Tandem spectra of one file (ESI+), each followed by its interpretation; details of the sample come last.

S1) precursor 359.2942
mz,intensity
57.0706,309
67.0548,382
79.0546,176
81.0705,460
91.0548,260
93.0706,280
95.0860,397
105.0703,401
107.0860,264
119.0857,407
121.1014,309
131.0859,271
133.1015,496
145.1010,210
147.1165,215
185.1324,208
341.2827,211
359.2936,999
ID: The ion is C24H39O2+. Estimated probability 1.00. RT = 4.7 min.
Peak formulas, by exact mass: m/z 57.0706 C4H9+; m/z 67.0548 C5H7+; m/z 79.0546 C6H7+; m/z 81.0705 C6H9+; m/z 91.0548 C7H7+; m/z 93.0706 C7H9+; m/z 95.0860 C7H11+; m/z 105.0703 C8H9+; m/z 107.0860 C8H11+; m/z 119.0857 C9H11+; m/z 121.1014 C9H13+; m/z 131.0859 C10H11+; m/z 133.1015 C10H13+; m/z 145.1010 C11H13+; m/z 147.1165 C11H15+; m/z 185.1324 C14H17+; m/z 359.2936 C24H39O2+ precursor

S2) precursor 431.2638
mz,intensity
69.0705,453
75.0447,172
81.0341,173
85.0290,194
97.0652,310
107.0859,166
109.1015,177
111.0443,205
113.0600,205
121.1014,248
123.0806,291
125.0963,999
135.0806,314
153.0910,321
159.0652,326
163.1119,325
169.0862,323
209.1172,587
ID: Likely formula C22H38O8 ([M+H]+, ion C22H39O8+). Estimated probability 0.98. RT = 4.6 min.
Peak formulas, by exact mass: m/z 69.0705 C5H9+; m/z 75.0447 C3H7O2+; m/z 81.0341 C5H5O+; m/z 85.0290 C4H5O2+; m/z 97.0652 C6H9O+; m/z 107.0859 C8H11+; m/z 109.1015 C8H13+; m/z 111.0443 C6H7O2+; m/z 113.0600 C6H9O2+; m/z 121.1014 C9H13+; m/z 123.0806 C8H11O+; m/z 125.0963 C8H13O+; m/z 135.0806 C9H11O+; m/z 153.0910 C9H13O2+; m/z 159.0652 C7H11O4+; m/z 163.1119 C11H15O+; m/z 169.0862 C9H13O3+; m/z 209.1172 C12H17O3+

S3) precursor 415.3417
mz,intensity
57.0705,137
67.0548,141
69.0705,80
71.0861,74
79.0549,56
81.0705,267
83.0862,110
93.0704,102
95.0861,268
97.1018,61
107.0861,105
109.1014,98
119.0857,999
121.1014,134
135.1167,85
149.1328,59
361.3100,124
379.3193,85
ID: Likely formula C24H46O5 ([M+H]+, ion C24H47O5+). Estimated probability 0.79. RT = 5.1 min.
Peak formulas, by exact mass: m/z 57.0705 C4H9+; m/z 67.0548 C5H7+; m/z 69.0705 C5H9+; m/z 71.0861 C5H11+; m/z 79.0549 C6H7+; m/z 81.0705 C6H9+; m/z 83.0862 C6H11+; m/z 93.0704 C7H9+; m/z 95.0861 C7H11+; m/z 97.1018 C7H13+; m/z 107.0861 C8H11+; m/z 109.1014 C8H13+; m/z 119.0857 C9H11+; m/z 121.1014 C9H13+; m/z 135.1167 C10H15+; m/z 149.1328 C11H17+

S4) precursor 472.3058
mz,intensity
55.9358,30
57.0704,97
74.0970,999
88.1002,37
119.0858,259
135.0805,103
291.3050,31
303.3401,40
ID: The ion is best explained as C28H42NO5+. RT = 5.5 min.
Peak formulas, by exact mass: m/z 57.0704 C4H9+; m/z 74.0970 C4H12N+; m/z 119.0858 C9H11+; m/z 135.0805 C9H11O+

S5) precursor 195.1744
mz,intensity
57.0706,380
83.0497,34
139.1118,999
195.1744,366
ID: Likely formula C13H22O ([M+H]+, ion C13H23O+). Estimated probability 0.90. RT = 5.5 min.
Peak formulas, by exact mass: m/z 57.0706 C4H9+; m/z 139.1118 C9H15O+ (C4H8 lost); m/z 195.1744 C13H23O+ precursor

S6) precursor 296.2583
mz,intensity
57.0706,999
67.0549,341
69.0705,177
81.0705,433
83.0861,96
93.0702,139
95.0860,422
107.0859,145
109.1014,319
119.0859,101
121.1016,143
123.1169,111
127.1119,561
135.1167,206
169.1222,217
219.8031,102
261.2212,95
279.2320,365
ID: The ion is C18H34NO2+. Estimated probability 0.99. RT = 5.6 min.
Peak formulas, by exact mass: m/z 57.0706 C4H9+; m/z 67.0549 C5H7+; m/z 69.0705 C5H9+; m/z 81.0705 C6H9+; m/z 83.0861 C6H11+; m/z 93.0702 C7H9+; m/z 95.0860 C7H11+; m/z 107.0859 C8H11+; m/z 109.1014 C8H13+; m/z 119.0859 C9H11+; m/z 121.1016 C9H13+; m/z 123.1169 C9H15+; m/z 127.1119 C8H15O+; m/z 135.1167 C10H15+; m/z 169.1222 C10H17O2+; m/z 261.2212 C18H29O+ (H2O + NH3 lost); m/z 279.2320 C18H31O2+ (NH3 lost)

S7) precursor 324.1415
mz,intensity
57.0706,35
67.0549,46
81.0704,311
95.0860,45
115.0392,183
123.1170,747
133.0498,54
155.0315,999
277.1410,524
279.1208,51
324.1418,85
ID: Likely formula C14H23NO6 ([M+Na]+, ion C14H23NNaO6+). Estimated probability 0.97. RT = 5.2 min.
Peak formulas, by exact mass: m/z 67.0549 C5H7+; m/z 81.0704 C6H9+; m/z 95.0860 C7H11+; m/z 115.0392 C5H7O3+; m/z 123.1170 C9H15+; m/z 133.0498 C5H9O4+; m/z 155.0315 C5H8NaO4+; m/z 279.1208 C13H20NaO5+ (CH3NO lost); m/z 324.1418 C14H23NNaO6+ precursor

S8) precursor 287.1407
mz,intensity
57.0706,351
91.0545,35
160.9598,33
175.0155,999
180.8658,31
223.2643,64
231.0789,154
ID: Likely formula C14H23O4P ([M+H]+, ion C14H24O4P+). Estimated probability 0.96. RT = 4.8 min.
Structure candidates for C14H23O4P [M+H]+, most likely first: (2,4-ditert-butylphenyl) dihydrogen phosphate, CC(C)(C)c1ccc(OP(=O)(O)O)c(C(C)(C)C)c1 (33%); (3,5-ditert-butylphenyl) dihydrogen phosphate, CC(C)(C)c1cc(OP(=O)(O)O)cc(C(C)(C)C)c1 (5%); other (62%)
Peak formulas, by exact mass: m/z 57.0706 C4H9+; m/z 175.0155 C6H8O4P+; m/z 231.0789 C10H16O4P+ (C4H8 lost)

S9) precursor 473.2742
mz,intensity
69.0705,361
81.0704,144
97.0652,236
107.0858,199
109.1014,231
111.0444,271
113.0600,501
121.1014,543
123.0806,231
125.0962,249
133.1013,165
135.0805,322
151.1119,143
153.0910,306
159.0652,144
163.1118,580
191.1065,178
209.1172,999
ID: The ion is C24H41O9+. Estimated probability 0.92. RT = 4.9 min.
Peak formulas, by exact mass: m/z 69.0705 C5H9+; m/z 81.0704 C6H9+; m/z 97.0652 C6H9O+; m/z 107.0858 C8H11+; m/z 109.1014 C8H13+; m/z 111.0444 C6H7O2+; m/z 113.0600 C6H9O2+; m/z 121.1014 C9H13+; m/z 123.0806 C8H11O+; m/z 125.0962 C8H13O+; m/z 133.1013 C10H13+; m/z 135.0805 C9H11O+; m/z 151.1119 C10H15O+; m/z 153.0910 C9H13O2+; m/z 159.0652 C7H11O4+; m/z 163.1118 C11H15O+; m/z 191.1065 C12H15O2+; m/z 209.1172 C12H17O3+

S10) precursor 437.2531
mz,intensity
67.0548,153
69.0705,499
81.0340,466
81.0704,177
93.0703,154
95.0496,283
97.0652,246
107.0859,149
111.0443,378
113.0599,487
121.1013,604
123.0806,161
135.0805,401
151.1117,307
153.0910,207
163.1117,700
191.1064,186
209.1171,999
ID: The ion is C24H37O7+. Estimated probability 0.91. RT = 4.9 min.
Peak formulas, by exact mass: m/z 67.0548 C5H7+; m/z 69.0705 C5H9+; m/z 81.0340 C5H5O+; m/z 81.0704 C6H9+; m/z 93.0703 C7H9+; m/z 95.0496 C6H7O+; m/z 97.0652 C6H9O+; m/z 107.0859 C8H11+; m/z 111.0443 C6H7O2+; m/z 113.0599 C6H9O2+; m/z 121.1013 C9H13+; m/z 123.0806 C8H11O+; m/z 135.0805 C9H11O+; m/z 151.1117 C10H15O+; m/z 153.0910 C9H13O2+; m/z 163.1117 C11H15O+; m/z 191.1064 C12H15O2+; m/z 209.1171 C12H17O3+

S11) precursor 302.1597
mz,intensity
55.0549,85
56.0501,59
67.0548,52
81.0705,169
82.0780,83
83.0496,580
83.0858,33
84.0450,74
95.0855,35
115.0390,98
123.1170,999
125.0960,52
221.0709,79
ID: The ion is C14H24NO6+. Estimated probability 0.96. RT = 5.2 min.
Peak formulas, by exact mass: m/z 55.0549 C4H7+; m/z 56.0501 C3H6N+; m/z 67.0548 C5H7+; m/z 81.0705 C6H9+; m/z 83.0496 C5H7O+; m/z 84.0450 C4H6NO+; m/z 115.0390 C5H7O3+; m/z 123.1170 C9H15+; m/z 125.0960 C8H13O+

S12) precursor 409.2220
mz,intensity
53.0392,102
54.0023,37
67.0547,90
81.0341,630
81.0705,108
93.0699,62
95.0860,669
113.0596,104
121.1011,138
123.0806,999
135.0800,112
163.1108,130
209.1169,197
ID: The ion is C22H33O7+. Estimated probability 1.00. RT = 5.3 min.
Structure candidates, most likely first: Botcinin A, CCCCC(O)C=CC(=O)OC1C(C)OC2(C)C(OC(C)=O)C(C)C(=O)OC2C1C as [M+H-H2O]+ (7%); CCCC=CC=CC(=O)OC1C(C)OC2(C)C(OC(C)=O)C(C)C(=O)OC2C1C as [M+H]+ (in silico) (3%); other (90%)
Peak formulas, by exact mass: m/z 53.0392 C4H5+; m/z 67.0547 C5H7+; m/z 81.0341 C5H5O+; m/z 81.0705 C6H9+; m/z 93.0699 C7H9+; m/z 95.0860 C7H11+; m/z 113.0596 C6H9O2+; m/z 121.1011 C9H13+; m/z 123.0806 C8H11O+; m/z 135.0800 C9H11O+; m/z 209.1169 C12H17O3+

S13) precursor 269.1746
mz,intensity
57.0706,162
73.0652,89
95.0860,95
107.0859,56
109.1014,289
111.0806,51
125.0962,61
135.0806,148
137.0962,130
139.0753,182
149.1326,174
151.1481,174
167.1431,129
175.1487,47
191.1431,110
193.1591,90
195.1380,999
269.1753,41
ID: Likely formula C15H24O4 ([M+H]+, ion C15H25O4+). Estimated probability 0.91. RT = 5.2 min.
Peak formulas, by exact mass: m/z 57.0706 C4H9+; m/z 73.0652 C4H9O+; m/z 95.0860 C7H11+; m/z 107.0859 C8H11+; m/z 109.1014 C8H13+; m/z 111.0806 C7H11O+; m/z 125.0962 C8H13O+; m/z 135.0806 C9H11O+; m/z 137.0962 C9H13O+; m/z 139.0753 C8H11O2+; m/z 149.1326 C11H17+; m/z 151.1481 C11H19+; m/z 167.1431 C11H19O+; m/z 175.1487 C13H19+ (C2H6O4 lost); m/z 191.1431 C13H19O+ (C2H6O3 lost); m/z 193.1591 C13H21O+ (C2H4O3 lost); m/z 195.1380 C12H19O2+ (C3H6O2 lost); m/z 269.1753 C15H25O4+ precursor

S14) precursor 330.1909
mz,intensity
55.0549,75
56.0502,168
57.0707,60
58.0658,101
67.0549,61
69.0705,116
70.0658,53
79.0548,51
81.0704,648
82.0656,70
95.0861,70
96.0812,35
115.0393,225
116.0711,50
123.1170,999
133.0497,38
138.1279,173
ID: Likely formula C16H27NO6 ([M+H]+, ion C16H28NO6+). Likely class: Fatty Acyls. Estimated probability 0.97. RT = 4.8 min.
Peak formulas, by exact mass: m/z 55.0549 C4H7+; m/z 56.0502 C3H6N+; m/z 57.0707 C4H9+; m/z 58.0658 C3H8N+; m/z 67.0549 C5H7+; m/z 69.0705 C5H9+; m/z 70.0658 C4H8N+; m/z 79.0548 C6H7+; m/z 81.0704 C6H9+; m/z 82.0656 C5H8N+; m/z 95.0861 C7H11+; m/z 115.0393 C5H7O3+; m/z 116.0711 C5H10NO2+; m/z 123.1170 C9H15+; m/z 138.1279 C9H16N+

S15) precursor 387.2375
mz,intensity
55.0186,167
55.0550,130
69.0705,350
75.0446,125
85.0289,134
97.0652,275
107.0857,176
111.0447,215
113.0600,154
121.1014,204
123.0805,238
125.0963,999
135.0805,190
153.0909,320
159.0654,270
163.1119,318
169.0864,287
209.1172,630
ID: Likely formula C20H34O7 ([M+H]+, ion C20H35O7+). Estimated probability 0.92. RT = 5.1 min.
Structure candidates for C20H34O7 [M+H]+, most likely first: Scleroketide A, CCCCCC=CC(=O)OC1C(C)OC(C)(C(O)C(C)C(=O)O)C(O)C1C (20%); CCCCCC=CC(=O)OC1C(C)OC(=O)C(C)C(O)C(C)(O)C(O)C1C (in silico) (5%); other (75%)
Peak formulas, by exact mass: m/z 55.0186 C3H3O+; m/z 55.0550 C4H7+; m/z 69.0705 C5H9+; m/z 75.0446 C3H7O2+; m/z 85.0289 C4H5O2+; m/z 97.0652 C6H9O+; m/z 107.0857 C8H11+; m/z 111.0447 C6H7O2+; m/z 113.0600 C6H9O2+; m/z 121.1014 C9H13+; m/z 123.0805 C8H11O+; m/z 125.0963 C8H13O+; m/z 135.0805 C9H11O+; m/z 153.0909 C9H13O2+; m/z 159.0654 C7H11O4+; m/z 163.1119 C11H15O+; m/z 169.0864 C9H13O3+; m/z 209.1172 C12H17O3+

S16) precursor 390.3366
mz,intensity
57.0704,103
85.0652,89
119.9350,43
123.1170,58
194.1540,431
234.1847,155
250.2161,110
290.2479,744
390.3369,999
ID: Likely formula C25H43NO2 ([M+H]+, ion C25H44NO2+). Estimated probability 0.94. RT = 4.5 min.
Peak formulas, by exact mass: m/z 57.0704 C4H9+; m/z 85.0652 C5H9O+; m/z 123.1170 C9H15+; m/z 194.1540 C12H20NO+; m/z 290.2479 C19H32NO+; m/z 390.3369 C25H44NO2+ precursor

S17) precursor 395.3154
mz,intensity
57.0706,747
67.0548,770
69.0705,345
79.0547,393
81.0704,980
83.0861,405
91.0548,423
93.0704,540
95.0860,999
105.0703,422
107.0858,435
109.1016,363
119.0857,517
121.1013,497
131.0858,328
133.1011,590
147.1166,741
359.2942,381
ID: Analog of Methyl Deoxycholate (COC(=O)CCC(C)C1CCC2C3CCC4CC(O)CCC4(C)C3CC(O)C12C); mass difference -12.0000, -C. So [M+H]+ of C24H42O4. Treat the relationship as a lead only. RT = 4.7 min.
Peak formulas, by exact mass: m/z 57.0706 C4H9+; m/z 67.0548 C5H7+; m/z 69.0705 C5H9+; m/z 79.0547 C6H7+; m/z 81.0704 C6H9+; m/z 83.0861 C6H11+; m/z 91.0548 C7H7+; m/z 93.0704 C7H9+; m/z 95.0860 C7H11+; m/z 105.0703 C8H9+; m/z 107.0858 C8H11+; m/z 109.1016 C8H13+; m/z 119.0857 C9H11+; m/z 121.1013 C9H13+; m/z 131.0858 C10H11+; m/z 133.1011 C10H13+; m/z 147.1166 C11H15+

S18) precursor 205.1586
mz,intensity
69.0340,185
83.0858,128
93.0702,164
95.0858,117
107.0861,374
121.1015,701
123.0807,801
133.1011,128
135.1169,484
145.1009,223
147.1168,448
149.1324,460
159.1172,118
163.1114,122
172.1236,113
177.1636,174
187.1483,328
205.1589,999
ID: The ion is C14H21O+. Estimated probability 1.00. RT = 4.9 min.
Peak formulas, by exact mass: m/z 69.0340 C4H5O+; m/z 83.0858 C6H11+; m/z 93.0702 C7H9+; m/z 95.0858 C7H11+; m/z 107.0861 C8H11+ (C6H10O lost); m/z 121.1015 C9H13+ (C5H8O lost); m/z 123.0807 C8H11O+ (C6H10 lost); m/z 133.1011 C10H13+ (C4H8O lost); m/z 135.1169 C10H15+ (C4H6O lost); m/z 145.1009 C11H13+ (C3H8O lost); m/z 147.1168 C11H15+ (C3H6O lost); m/z 149.1324 C11H17+ (C3H4O lost); m/z 159.1172 C12H15+ (C2H6O lost); m/z 163.1114 C11H15O+ (C3H6 lost); m/z 177.1636 C13H21+ (CO lost); m/z 187.1483 C14H19+ (H2O lost); m/z 205.1589 C14H21O+ precursor

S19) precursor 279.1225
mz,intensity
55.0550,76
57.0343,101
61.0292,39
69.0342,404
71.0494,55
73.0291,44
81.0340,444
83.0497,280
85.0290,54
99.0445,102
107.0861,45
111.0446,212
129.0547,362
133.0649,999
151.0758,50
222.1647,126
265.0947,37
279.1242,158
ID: The ion is C15H19O5+. Estimated probability 1.00. RT = 4.9 min.
Peak formulas, by exact mass: m/z 55.0550 C4H7+; m/z 57.0343 C3H5O+; m/z 69.0342 C4H5O+; m/z 71.0494 C4H7O+; m/z 73.0291 C3H5O2+; m/z 81.0340 C5H5O+; m/z 83.0497 C5H7O+; m/z 85.0290 C4H5O2+; m/z 99.0445 C5H7O2+; m/z 107.0861 C8H11+; m/z 111.0446 C6H7O2+; m/z 129.0547 C6H9O3+; m/z 133.0649 C9H9O+; m/z 151.0758 C9H11O2+; m/z 279.1242 C15H19O5+ precursor

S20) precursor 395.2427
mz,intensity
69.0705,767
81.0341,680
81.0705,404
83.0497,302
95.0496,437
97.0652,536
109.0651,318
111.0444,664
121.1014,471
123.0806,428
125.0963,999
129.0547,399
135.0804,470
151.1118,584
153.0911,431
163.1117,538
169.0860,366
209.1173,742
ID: The ion is C22H35O6+. Estimated probability 0.99. RT = 4.6 min.
Peak formulas, by exact mass: m/z 69.0705 C5H9+; m/z 81.0341 C5H5O+; m/z 81.0705 C6H9+; m/z 83.0497 C5H7O+; m/z 95.0496 C6H7O+; m/z 97.0652 C6H9O+; m/z 109.0651 C7H9O+; m/z 111.0444 C6H7O2+; m/z 121.1014 C9H13+; m/z 123.0806 C8H11O+; m/z 125.0963 C8H13O+; m/z 129.0547 C6H9O3+; m/z 135.0804 C9H11O+; m/z 151.1118 C10H15O+; m/z 153.0911 C9H13O2+; m/z 163.1117 C11H15O+; m/z 169.0860 C9H13O3+; m/z 209.1173 C12H17O3+

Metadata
The study covers: Botrytis cinerea, Bacillus subtilis
Mass spectrometer: Q Exactive HF
Study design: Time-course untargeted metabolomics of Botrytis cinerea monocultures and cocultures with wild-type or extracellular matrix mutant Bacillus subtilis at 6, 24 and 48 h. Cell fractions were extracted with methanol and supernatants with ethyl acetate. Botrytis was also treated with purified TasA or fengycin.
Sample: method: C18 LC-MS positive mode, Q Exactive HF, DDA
Title: Botrytis-Bacillus - Interaction
